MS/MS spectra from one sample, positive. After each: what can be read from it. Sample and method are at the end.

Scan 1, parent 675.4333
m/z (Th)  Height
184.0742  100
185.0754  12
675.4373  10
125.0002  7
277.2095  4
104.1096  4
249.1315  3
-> Not annotated. RT = 9.3 min

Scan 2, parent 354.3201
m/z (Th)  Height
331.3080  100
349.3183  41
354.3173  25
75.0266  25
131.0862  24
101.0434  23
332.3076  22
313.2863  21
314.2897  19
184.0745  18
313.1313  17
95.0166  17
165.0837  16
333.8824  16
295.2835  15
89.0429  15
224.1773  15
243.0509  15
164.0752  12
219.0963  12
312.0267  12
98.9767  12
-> No confident match or formula. RT = 9.5 min

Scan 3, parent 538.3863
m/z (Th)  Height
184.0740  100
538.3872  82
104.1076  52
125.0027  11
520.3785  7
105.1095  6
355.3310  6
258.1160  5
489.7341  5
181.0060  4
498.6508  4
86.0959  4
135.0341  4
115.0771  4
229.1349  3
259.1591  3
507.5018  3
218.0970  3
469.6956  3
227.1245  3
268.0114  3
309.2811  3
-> Lipid: LPC 19:0 (C27H56NO7P, [M+H]+). Branching and the place of the chain on the backbone are not determined. RT = 9.6 min.
Fragment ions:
- 538.3872 C27H57NO7P+ (precursor)
- 520.3785 C27H55NO6P+ loss of H2O
- 184.0740 C5H15NO4P+
- 181.0060 C8H6O3P+
- 104.1076 C5H14NO+

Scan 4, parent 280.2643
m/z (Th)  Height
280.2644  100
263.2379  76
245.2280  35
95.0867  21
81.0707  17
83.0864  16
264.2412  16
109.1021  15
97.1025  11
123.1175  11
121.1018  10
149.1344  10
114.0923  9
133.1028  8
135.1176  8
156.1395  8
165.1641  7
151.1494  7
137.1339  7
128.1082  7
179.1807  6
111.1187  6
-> Ion formula C18H34NO+; adduct and structure open. RT = 9.7 min.
Fragment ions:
- 280.2644 C18H34NO+ (precursor)
- 263.2379 C18H31O+ loss of NH3
- 245.2280 C18H29+ loss of H2O + NH3
- 179.1807 C13H23+
- 165.1641 C12H21+
- 156.1395 C9H18NO+
- 151.1494 C11H19+
- 137.1339 C10H17+
- 135.1176 C10H15+
- 133.1028 C10H13+
- 128.1082 C7H14NO+
- 123.1175 C9H15+
- 121.1018 C9H13+
- 114.0923 C6H12NO+
- 109.1021 C8H13+
- 97.1025 C7H13+
- 95.0867 C7H11+
- 83.0864 C6H11+
- 81.0707 C6H9+

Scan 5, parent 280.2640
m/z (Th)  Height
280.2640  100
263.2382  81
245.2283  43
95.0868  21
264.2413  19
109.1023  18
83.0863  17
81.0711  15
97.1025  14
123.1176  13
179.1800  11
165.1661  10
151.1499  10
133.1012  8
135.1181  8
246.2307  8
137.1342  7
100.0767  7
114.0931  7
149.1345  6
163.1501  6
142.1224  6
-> Ion formula C18H34NO+; adduct and structure open. RT = 9.8 min.
Fragment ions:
- 280.2640 C18H34NO+ (precursor)
- 263.2382 C18H31O+ loss of NH3
- 245.2283 C18H29+ loss of H2O + NH3
- 179.1800 C13H23+
- 151.1499 C11H19+
- 137.1342 C10H17+
- 135.1181 C10H15+
- 133.1012 C10H13+
- 123.1176 C9H15+
- 109.1023 C8H13+
- 100.0767 C5H10NO+
- 97.1025 C7H13+
- 95.0868 C7H11+
- 83.0863 C6H11+
- 81.0711 C6H9+

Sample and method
Species: Mus musculus
MS platform: maXis 4G
Study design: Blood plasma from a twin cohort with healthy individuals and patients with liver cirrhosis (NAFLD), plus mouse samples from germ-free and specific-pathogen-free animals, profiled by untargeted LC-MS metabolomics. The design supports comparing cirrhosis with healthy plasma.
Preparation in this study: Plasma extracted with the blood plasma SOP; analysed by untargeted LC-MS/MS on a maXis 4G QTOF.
Group: germ-free mouse
Title: Nobel twin study blood plasma
Tags: blood, serum, twins, NAFLD, Cirrhosis
